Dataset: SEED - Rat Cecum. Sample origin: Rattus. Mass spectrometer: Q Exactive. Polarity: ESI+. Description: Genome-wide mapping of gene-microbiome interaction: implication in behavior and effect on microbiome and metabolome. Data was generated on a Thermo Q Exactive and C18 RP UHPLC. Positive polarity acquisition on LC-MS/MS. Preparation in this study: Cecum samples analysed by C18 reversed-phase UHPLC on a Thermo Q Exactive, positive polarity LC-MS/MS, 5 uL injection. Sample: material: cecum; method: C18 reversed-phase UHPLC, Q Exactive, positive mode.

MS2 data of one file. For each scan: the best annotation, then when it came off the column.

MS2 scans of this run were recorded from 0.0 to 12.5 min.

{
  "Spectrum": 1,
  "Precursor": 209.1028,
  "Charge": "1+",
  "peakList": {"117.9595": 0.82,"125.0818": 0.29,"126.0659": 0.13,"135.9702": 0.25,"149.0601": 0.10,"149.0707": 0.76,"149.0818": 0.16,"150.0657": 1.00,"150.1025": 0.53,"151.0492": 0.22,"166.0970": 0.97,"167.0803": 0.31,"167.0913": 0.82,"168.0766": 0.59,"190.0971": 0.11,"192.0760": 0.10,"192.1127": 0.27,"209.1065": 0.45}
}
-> The ion is C9H13N4O2+. Estimated probability 0.99. Retention time: 11.7 min.
Peak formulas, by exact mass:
125.0818 = C5H9N4+ loss of C4H4O2
126.0659 = C5H8N3O+ loss of C4H5NO
149.0707 = C8H9N2O+ loss of CH4N2O
149.0818 = C7H9N4+ loss of C2H4O2
150.0657 = C7H8N3O+ loss of C2H5NO
150.1025 = C8H12N3+ loss of CHNO2
151.0492 = C7H7N2O2+ loss of C2H6N2
166.0970 = C8H12N3O+ loss of HNCO
168.0766 = C7H10N3O2+ loss of C2H3N
192.0760 = C9H10N3O2+ loss of NH3

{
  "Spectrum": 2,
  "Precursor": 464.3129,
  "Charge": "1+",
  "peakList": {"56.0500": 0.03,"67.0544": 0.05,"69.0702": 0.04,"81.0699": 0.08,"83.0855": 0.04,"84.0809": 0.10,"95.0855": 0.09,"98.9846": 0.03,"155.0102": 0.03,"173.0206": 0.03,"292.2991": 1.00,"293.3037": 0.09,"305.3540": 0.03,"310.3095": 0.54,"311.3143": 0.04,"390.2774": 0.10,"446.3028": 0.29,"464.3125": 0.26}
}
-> Ion C23H47NO6P+, likely [M+H]+ of C23H46NO6P; structure open. Estimated probability 0.97. Retention time: 6.5 min.
Peak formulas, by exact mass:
67.0544 = C5H7+
69.0702 = C5H9+
81.0699 = C6H9+
84.0809 = C5H10N+
95.0855 = C7H11+
292.2991 = C20H38N+
310.3095 = C20H40NO+
390.2774 = C20H41NO4P+ loss of C3H6O2
446.3028 = C23H45NO5P+ loss of H2O
464.3125 = C23H47NO6P+ (precursor)
Ranked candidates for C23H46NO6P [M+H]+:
CCCCCC=CCC=CCCCCCCCCNCCOP(=O)(O)OCC(O)CO (in silico) (13%)
not listed (87%)

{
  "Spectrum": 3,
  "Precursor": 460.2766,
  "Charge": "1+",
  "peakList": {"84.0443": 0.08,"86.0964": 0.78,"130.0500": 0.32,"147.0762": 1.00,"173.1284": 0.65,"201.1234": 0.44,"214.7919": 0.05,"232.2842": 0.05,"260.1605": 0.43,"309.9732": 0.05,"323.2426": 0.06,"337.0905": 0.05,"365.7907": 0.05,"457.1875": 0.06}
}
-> Ion C20H38N5O7+, likely [M+H]+ of C20H37N5O7; structure open. Estimated probability 0.99. Retention time: 2.4 min.
Peak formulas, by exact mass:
84.0443 = C4H6NO+
86.0964 = C5H12N+
130.0500 = C5H8NO3+
147.0762 = C5H11N2O3+
173.1284 = C8H17N2O2+
201.1234 = C9H17N2O3+
260.1605 = C11H22N3O4+

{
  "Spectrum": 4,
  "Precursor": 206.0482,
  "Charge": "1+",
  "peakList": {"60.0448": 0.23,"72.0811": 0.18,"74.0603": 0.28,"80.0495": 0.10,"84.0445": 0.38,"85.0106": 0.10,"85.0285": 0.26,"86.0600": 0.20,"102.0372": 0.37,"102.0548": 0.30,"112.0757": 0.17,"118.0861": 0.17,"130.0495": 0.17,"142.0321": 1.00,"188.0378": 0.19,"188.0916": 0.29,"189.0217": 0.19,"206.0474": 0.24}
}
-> Ion C7H12NO4S+, likely [M+H]+ of C7H11NO4S; structure open. Estimated probability 0.83. Retention time: 0.4 min.
Peak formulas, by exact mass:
60.0448 = C2H6NO+
72.0811 = C4H10N+
74.0603 = C3H8NO+
80.0495 = C5H6N+
84.0445 = C4H6NO+
85.0106 = C4H5S+
85.0285 = C4H5O2+
86.0600 = C4H8NO+
102.0372 = C4H8NS+
102.0548 = C4H8NO2+
112.0757 = C6H10NO+ loss of CH2O3S
118.0861 = C5H12NO2+ loss of C2O2S
130.0495 = C5H8NO3+ loss of C2H4OS
142.0321 = C6H8NOS+ loss of CH2O2 + H2O
188.0378 = C7H10NO3S+ loss of H2O
189.0217 = C7H9O4S+ loss of NH3
206.0474 = C7H12NO4S+ (precursor)
Ranked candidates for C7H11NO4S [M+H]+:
4-[[(1R)-1-carboxy-2-sulfanylethyl]amino]but-2-enoic acid, O=C(O)C=CCNC(CS)C(=O)O (45%)
Dacisteine, CC(=O)NC(CSC(C)=O)C(=O)O (6%)
4-[(2R)-2-amino-2-carboxyethyl]sulfanylbut-2-enoic acid, NC(CSCC=CC(=O)O)C(=O)O (4%)
2-(3-oxobutanoylamino)-3-sulfanylpropanoic acid, CC(=O)CC(=O)NC(CS)C(=O)O (3%)
O=C(O)CCC1NC(C(=O)O)CS1 (in silico) (3%)
not listed (39%)

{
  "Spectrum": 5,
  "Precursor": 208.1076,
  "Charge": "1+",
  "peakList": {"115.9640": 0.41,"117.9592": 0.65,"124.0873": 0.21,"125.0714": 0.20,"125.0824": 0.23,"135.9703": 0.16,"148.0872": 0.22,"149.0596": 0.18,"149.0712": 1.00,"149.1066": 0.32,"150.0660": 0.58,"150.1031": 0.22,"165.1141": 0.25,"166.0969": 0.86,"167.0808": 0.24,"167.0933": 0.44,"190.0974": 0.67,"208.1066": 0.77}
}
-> Ion formula probably C10H14N3O2+. Estimated probability 0.52. Retention time: 11.8 min.
Peak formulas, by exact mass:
124.0873 = C6H10N3+ loss of C4H4O2
125.0714 = C6H9N2O+ loss of C4H5NO
148.0872 = C8H10N3+ loss of C2H4O2
149.0596 = C9H9O2+ loss of CH5N3
149.0712 = C8H9N2O+ loss of C2H5NO
149.1066 = C9H13N2+ loss of CHNO2
150.0660 = C7H8N3O+ loss of C3H6O
150.1031 = C8H12N3+ loss of C2H2O2
166.0969 = C8H12N3O+ loss of C2H2O
167.0808 = C8H11N2O2+ loss of C2H3N
167.0933 = C9H13NO2+•
190.0974 = C10H12N3O+ loss of H2O
208.1066 = C10H14N3O2+ (precursor)
Ranked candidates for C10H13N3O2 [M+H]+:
N-(3-acetamido-5-aminophenyl)acetamide, CC(=O)Nc1cc(N)cc(NC(C)=O)c1 (10%)
N-(3-acetamido-4-aminophenyl)acetamide, CC(=O)Nc1ccc(N)c(NC(C)=O)c1 (5%)
N-(4-acetamido-3-aminophenyl)acetamide, CC(=O)Nc1ccc(NC(C)=O)c(N)c1 (3%)
not listed (82%)

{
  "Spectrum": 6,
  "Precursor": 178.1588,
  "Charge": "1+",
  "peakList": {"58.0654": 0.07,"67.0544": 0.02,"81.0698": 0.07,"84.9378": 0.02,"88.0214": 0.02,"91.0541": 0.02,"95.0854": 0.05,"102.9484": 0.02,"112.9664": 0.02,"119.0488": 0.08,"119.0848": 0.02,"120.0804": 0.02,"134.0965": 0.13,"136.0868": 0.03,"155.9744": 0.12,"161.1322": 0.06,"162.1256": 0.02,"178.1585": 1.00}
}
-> The ion is C12H20N+. Estimated probability 0.99. Retention time: 7.9 min.
Peak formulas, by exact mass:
58.0654 = C3H8N+
67.0544 = C5H7+
81.0698 = C6H9+ loss of C6H11N
91.0541 = C7H7+ loss of C5H13N
95.0854 = C7H11+ loss of C5H9N
119.0848 = C9H11+ loss of C3H9N
120.0804 = C8H10N+ loss of C4H10
134.0965 = C9H12N+ loss of C3H8
161.1322 = C12H17+ loss of NH3
178.1585 = C12H20N+ (precursor)

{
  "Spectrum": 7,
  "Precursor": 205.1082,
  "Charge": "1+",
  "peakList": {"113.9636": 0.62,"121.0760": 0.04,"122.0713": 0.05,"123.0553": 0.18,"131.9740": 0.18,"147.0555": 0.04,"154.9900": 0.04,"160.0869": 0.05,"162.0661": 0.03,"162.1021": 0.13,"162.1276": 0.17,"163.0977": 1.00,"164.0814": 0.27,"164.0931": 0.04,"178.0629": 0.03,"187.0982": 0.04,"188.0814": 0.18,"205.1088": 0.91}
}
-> The ion is C10H13N4O+. Another ion of the same compound would help confirm this. Estimated probability 0.93. Retention time: 11.7 min.
Peak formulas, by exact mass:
121.0760 = C7H9N2+ loss of C3H4N2O
122.0713 = C6H8N3+ loss of C4H5NO
123.0553 = C6H7N2O+ loss of C4H6N2
160.0869 = C9H10N3+ loss of CH3NO
162.1021 = C9H12N3+ loss of HNCO
163.0977 = C8H11N4+ loss of C2H2O
164.0814 = C8H10N3O+ loss of C2H3N
187.0982 = C10H11N4+ loss of H2O
188.0814 = C10H10N3O+ loss of NH3
205.1088 = C10H13N4O+ (precursor)

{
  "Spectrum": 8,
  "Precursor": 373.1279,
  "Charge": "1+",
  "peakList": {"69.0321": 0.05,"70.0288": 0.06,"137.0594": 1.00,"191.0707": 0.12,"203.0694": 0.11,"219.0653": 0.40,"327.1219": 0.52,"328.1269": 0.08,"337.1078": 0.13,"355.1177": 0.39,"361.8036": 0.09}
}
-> The ion is C20H21O7+. Estimated probability 1.00. Retention time: 3.5 min.
Peak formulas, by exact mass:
137.0594 = C8H9O2+
191.0707 = C11H11O3+
203.0694 = C12H11O3+
219.0653 = C12H11O4+
327.1219 = C19H19O5+ loss of CH2O2
337.1078 = C20H17O5+ loss of 2 H2O
355.1177 = C20H19O6+ loss of H2O

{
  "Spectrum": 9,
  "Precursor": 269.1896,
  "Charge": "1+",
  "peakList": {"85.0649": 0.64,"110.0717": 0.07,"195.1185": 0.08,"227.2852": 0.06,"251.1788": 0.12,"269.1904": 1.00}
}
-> The ion is C19H25O+. Estimated probability 1.00. Retention time: 2.7 min.
Peak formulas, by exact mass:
85.0649 = C5H9O+
251.1788 = C19H23+ loss of H2O
269.1904 = C19H25O+ (precursor)
Ranked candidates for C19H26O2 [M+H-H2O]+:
CC12CCC(O)CC1=CCC1=C2CCC2(C)C(=O)CCC12 (21%)
not listed (79%)

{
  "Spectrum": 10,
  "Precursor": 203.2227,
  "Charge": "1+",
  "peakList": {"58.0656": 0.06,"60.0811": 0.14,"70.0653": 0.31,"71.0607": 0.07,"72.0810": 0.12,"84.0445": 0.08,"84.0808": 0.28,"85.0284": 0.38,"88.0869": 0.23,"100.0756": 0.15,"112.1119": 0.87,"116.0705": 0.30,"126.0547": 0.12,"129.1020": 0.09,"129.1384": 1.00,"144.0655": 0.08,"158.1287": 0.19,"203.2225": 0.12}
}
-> Best structure, with high confidence: Spermine, NCCCNCCCCNCCCN (C10H26N4, [M+H]+). Estimated probability 0.94. Retention time: 0.3 min.
Peak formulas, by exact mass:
58.0656 = C3H8N+
60.0811 = C3H10N+
70.0653 = C4H8N+
71.0607 = C3H7N2+
72.0810 = C4H10N+
84.0808 = C5H10N+
88.0869 = C3H10N3+
129.1384 = C7H17N2+ (piece *CCCCNCCCN)
203.2225 = C10H27N4+ (precursor)
Ranked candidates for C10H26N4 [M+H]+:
Spermine, NCCCNCCCCNCCCN (94%)
not listed (6%)

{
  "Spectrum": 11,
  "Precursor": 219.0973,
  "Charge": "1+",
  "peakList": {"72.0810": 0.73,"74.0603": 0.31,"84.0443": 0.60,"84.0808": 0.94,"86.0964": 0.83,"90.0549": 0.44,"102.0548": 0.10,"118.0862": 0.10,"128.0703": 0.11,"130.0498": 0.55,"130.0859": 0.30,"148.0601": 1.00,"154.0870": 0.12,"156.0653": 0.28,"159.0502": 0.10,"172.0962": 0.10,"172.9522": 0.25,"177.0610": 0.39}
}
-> Ion C8H15N2O5+, likely [M+H]+ of C8H14N2O5; structure open. Estimated probability 0.97. Retention time: 0.3 min.
Peak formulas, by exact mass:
72.0810 = C4H10N+
74.0603 = C3H8NO+
84.0443 = C4H6NO+
84.0808 = C5H10N+
86.0964 = C5H12N+
90.0549 = C3H8NO2+
102.0548 = C4H8NO2+
118.0862 = C5H12NO2+
128.0703 = C6H10NO2+ loss of C2H5NO3
130.0498 = C5H8NO3+ loss of C3H7NO2
130.0859 = C6H12NO2+ loss of C2H3NO3
148.0601 = C5H10NO4+ loss of C3H5NO
156.0653 = C7H10NO3+ loss of CH5NO2
Ranked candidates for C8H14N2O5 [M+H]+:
Alanine glutamate, CC(N)C(=O)NC(CCC(=O)O)C(=O)O (14%)
not listed (86%)

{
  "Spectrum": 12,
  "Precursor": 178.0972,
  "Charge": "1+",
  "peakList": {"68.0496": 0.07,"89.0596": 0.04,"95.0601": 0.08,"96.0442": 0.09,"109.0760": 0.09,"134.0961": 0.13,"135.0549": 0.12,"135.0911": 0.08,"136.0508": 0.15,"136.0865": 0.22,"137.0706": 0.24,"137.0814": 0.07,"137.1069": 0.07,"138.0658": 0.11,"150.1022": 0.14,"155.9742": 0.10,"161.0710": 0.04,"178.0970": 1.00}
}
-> The ion is C9H12N3O+. Estimated probability 0.97. Retention time: 11.7 min.
Peak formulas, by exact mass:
68.0496 = C4H6N+
95.0601 = C5H7N2+ loss of C4H5NO
96.0442 = C5H6NO+ loss of C4H6N2
109.0760 = C6H9N2+ loss of C3H3NO
135.0549 = C7H7N2O+ loss of C2H5N
135.0911 = C8H11N2+ loss of HNCO
136.0508 = C6H6N3O+ loss of C3H6
136.0865 = C7H10N3+ loss of C2H2O
137.0706 = C7H9N2O+ loss of C2H3N
138.0658 = C6H8N3O+ loss of C3H4
150.1022 = C8H12N3+ loss of CO
161.0710 = C9H9N2O+ loss of NH3
178.0970 = C9H12N3O+ (precursor)

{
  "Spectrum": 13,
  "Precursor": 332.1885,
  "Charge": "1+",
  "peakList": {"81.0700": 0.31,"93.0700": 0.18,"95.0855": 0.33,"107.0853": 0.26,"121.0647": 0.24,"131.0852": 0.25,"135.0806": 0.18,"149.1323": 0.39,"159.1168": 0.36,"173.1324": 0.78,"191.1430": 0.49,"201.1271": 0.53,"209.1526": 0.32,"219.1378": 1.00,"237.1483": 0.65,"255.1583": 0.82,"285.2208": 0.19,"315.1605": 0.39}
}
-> The ion is C16H30NO4S+. Estimated probability 0.90. Retention time: 3.8 min.
Peak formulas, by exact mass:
81.0700 = C6H9+
93.0700 = C7H9+
95.0855 = C7H11+
107.0853 = C8H11+
121.0647 = C8H9O+
131.0852 = C10H11+
135.0806 = C9H11O+
149.1323 = C11H17+
159.1168 = C12H15+
173.1324 = C13H17+
191.1430 = C13H19O+
201.1271 = C14H17O+
209.1526 = C13H21O2+
219.1378 = C14H19O2+
237.1483 = C14H21O3+ loss of C2H9NOS
255.1583 = C14H23O4+ loss of C2H7NS

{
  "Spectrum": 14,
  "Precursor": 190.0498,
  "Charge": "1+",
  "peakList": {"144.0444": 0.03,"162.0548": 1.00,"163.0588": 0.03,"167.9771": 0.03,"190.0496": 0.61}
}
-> Ion C10H8NO3+, likely [M+H]+ of C10H7NO3; structure open. Estimated probability 0.99. Retention time: 3.1 min.
Peak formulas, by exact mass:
162.0548 = C9H8NO2+ loss of CO
190.0496 = C10H8NO3+ (precursor)
Ranked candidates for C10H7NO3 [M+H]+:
Kynurenic acid, O=C(O)c1cc(=O)c2ccccc2[nH]1 (25%)
8-hydroxy-2-quinolinecarboxylic acid, O=C(O)c1ccc2cccc(O)c2n1 (7%)
not listed (68%)

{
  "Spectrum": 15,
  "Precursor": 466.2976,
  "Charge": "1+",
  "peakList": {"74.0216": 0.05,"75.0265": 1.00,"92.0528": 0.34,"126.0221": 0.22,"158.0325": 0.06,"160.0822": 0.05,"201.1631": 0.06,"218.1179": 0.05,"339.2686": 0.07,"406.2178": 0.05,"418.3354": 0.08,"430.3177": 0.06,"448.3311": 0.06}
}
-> Ion formula probably C26H44NO4S+. Estimated probability 0.62. Retention time: 5.3 min.
Peak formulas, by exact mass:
75.0265 = C3H7S+
92.0528 = C3H10NS+
126.0221 = C2H8NO3S+
201.1631 = C15H21+
218.1179 = C13H16NO2+
339.2686 = C24H35O+

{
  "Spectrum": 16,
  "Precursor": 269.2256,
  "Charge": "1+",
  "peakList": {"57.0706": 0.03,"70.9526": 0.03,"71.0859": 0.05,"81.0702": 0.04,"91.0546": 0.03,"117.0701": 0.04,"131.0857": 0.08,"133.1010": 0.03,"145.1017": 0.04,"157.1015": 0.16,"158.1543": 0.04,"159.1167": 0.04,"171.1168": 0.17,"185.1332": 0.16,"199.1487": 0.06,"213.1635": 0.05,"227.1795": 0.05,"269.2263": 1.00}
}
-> The ion is C20H29+. Estimated probability 1.00. Retention time: 7.8 min.
Peak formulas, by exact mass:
57.0706 = C4H9+
71.0859 = C5H11+
81.0702 = C6H9+
91.0546 = C7H7+
117.0701 = C9H9+
131.0857 = C10H11+
133.1010 = C10H13+
145.1017 = C11H13+
157.1015 = C12H13+
159.1167 = C12H15+
171.1168 = C13H15+ loss of C7H14
185.1332 = C14H17+ loss of C6H12
199.1487 = C15H19+ loss of C5H10
213.1635 = C16H21+ loss of C4H8
227.1795 = C17H23+ loss of C3H6
269.2263 = C20H29+ (precursor)

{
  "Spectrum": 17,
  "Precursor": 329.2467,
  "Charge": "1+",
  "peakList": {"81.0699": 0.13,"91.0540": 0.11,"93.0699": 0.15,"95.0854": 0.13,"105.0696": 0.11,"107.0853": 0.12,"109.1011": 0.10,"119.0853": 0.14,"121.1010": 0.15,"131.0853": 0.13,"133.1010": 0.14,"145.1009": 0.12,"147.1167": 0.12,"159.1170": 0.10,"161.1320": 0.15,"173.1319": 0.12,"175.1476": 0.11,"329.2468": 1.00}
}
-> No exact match. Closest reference: Androsterone, CC12CCC3C(CCC4CC(O)CCC43C)C1CCC2=O ([M+H-H2O]+ 273.2213), shifted by +56.0262 (+C3H4O). Ion formula C22H33O2+. Treat the relationship as a lead only. Retention time: 7.7 min.
Peak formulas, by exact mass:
81.0699 = C6H9+
91.0540 = C7H7+
93.0699 = C7H9+
95.0854 = C7H11+
105.0696 = C8H9+
107.0853 = C8H11+
109.1011 = C8H13+
119.0853 = C9H11+
121.1010 = C9H13+
131.0853 = C10H11+
133.1010 = C10H13+
145.1009 = C11H13+
147.1167 = C11H15+
159.1170 = C12H15+
161.1320 = C12H17+
173.1319 = C13H17+
175.1476 = C13H19+
329.2468 = C22H33O2+ (precursor)

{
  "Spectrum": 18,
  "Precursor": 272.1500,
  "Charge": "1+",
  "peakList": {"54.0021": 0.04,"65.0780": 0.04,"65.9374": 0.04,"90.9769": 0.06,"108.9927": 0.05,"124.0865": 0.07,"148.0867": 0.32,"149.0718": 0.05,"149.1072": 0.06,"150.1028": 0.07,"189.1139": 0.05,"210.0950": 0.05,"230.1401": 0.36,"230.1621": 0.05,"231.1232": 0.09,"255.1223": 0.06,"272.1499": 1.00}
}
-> The ion is C14H18N5O+. Another ion of the same compound would help confirm this. Estimated probability 0.97. Retention time: 11.8 min.
Peak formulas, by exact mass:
124.0865 = C6H10N3+
148.0867 = C8H10N3+
149.0718 = C8H9N2O+
149.1072 = C9H13N2+
150.1028 = C8H12N3+
189.1139 = C10H13N4+ loss of C4H5NO
230.1401 = C12H16N5+ loss of C2H2O
231.1232 = C12H15N4O+ loss of C2H3N
272.1499 = C14H18N5O+ (precursor)

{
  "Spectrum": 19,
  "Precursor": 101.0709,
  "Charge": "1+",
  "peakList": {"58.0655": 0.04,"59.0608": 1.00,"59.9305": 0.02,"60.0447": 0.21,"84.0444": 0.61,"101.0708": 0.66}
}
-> Ion C4H9N2O+, likely [M+H]+ of C4H8N2O; structure open. Estimated probability 0.91. Retention time: 11.8 min.
Peak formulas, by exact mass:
58.0655 = C3H8N+ loss of HNCO
59.0608 = C2H7N2+ loss of C2H2O
60.0447 = C2H6NO+ loss of C2H3N
84.0444 = C4H6NO+ loss of NH3
101.0708 = C4H9N2O+ (precursor)

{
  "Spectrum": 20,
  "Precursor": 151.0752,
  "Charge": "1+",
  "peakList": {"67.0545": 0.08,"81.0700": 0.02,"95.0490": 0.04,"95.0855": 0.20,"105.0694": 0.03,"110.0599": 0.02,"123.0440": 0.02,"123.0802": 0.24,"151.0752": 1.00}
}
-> The ion is C9H11O2+. Estimated probability 1.00. Retention time: 4.3 min.
Peak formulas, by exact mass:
67.0545 = C5H7+ loss of C4H4O2
81.0700 = C6H9+ loss of C3H2O2
95.0490 = C6H7O+ loss of C3H4O
95.0855 = C7H11+ loss of C2O2
105.0694 = C8H9+ loss of CH2O2
123.0440 = C7H7O2+ loss of C2H4
123.0802 = C8H11O+ loss of CO
151.0752 = C9H11O2+ (precursor)

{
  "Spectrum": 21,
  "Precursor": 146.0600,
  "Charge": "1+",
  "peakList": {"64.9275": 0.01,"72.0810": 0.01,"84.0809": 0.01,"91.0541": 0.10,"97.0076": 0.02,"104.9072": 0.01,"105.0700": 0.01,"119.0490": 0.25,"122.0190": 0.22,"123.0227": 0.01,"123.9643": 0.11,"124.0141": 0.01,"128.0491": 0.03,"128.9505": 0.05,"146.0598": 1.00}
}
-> The ion is C9H8NO+. Estimated probability 1.00. Retention time: 2.6 min.
Peak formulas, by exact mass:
91.0541 = C7H7+ loss of C2HNO
119.0490 = C8H7O+ loss of HCN
128.0491 = C9H6N+ loss of H2O
146.0598 = C9H8NO+ (precursor)

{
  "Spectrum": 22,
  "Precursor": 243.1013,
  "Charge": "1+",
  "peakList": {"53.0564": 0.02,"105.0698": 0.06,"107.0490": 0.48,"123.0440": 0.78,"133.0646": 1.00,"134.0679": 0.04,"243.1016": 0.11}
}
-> The ion is C15H15O3+. Class: Isoflavonoids. Estimated probability 1.00. Retention time: 4.2 min.
Peak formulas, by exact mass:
105.0698 = C8H9+
107.0490 = C7H7O+
123.0440 = C7H7O2+
133.0646 = C9H9O+
243.1016 = C15H15O3+ (precursor)

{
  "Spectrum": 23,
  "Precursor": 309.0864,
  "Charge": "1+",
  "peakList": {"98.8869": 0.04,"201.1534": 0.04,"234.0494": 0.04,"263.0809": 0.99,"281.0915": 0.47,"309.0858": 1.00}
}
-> Ion C17H13N2O4+, likely [M+H]+ of C17H12N2O4; structure open. Estimated probability 0.88. Retention time: 3.8 min.
Peak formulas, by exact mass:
263.0809 = C16H11N2O2+ loss of CH2O2
281.0915 = C16H13N2O3+ loss of CO
309.0858 = C17H13N2O4+ (precursor)
Ranked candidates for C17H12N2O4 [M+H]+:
Flazin, O=C(O)c1cc2c([nH]c3ccccc32)c(-c2ccc(CO)o2)n1 (39%)
C=C(C)C(=O)Oc1ccc2ccc3ccc(C(=O)O)nc3c2n1 (4%)
not listed (57%)

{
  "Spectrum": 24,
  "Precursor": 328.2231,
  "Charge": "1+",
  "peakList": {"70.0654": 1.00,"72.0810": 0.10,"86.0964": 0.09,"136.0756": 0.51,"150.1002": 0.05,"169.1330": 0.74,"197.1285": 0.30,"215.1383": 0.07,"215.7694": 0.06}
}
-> Ion C16H30N3O4+, likely [M+H]+ of C16H29N3O4; structure open. Estimated probability 0.99. Retention time: 2.4 min.
Peak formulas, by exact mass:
70.0654 = C4H8N+
72.0810 = C4H10N+
86.0964 = C5H12N+
136.0756 = C8H10NO+
169.1330 = C9H17N2O+
197.1285 = C10H17N2O2+
215.1383 = C10H19N2O3+
Ranked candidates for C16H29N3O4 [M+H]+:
Pro-Val-Ile, CCC(C)C(NC(=O)C(NC(=O)C1CCCN1)C(C)C)C(=O)O (8%)
Diprotin B, CC(C)CC(NC(=O)C1CCCN1C(=O)C(N)C(C)C)C(=O)O (5%)
not listed (87%)
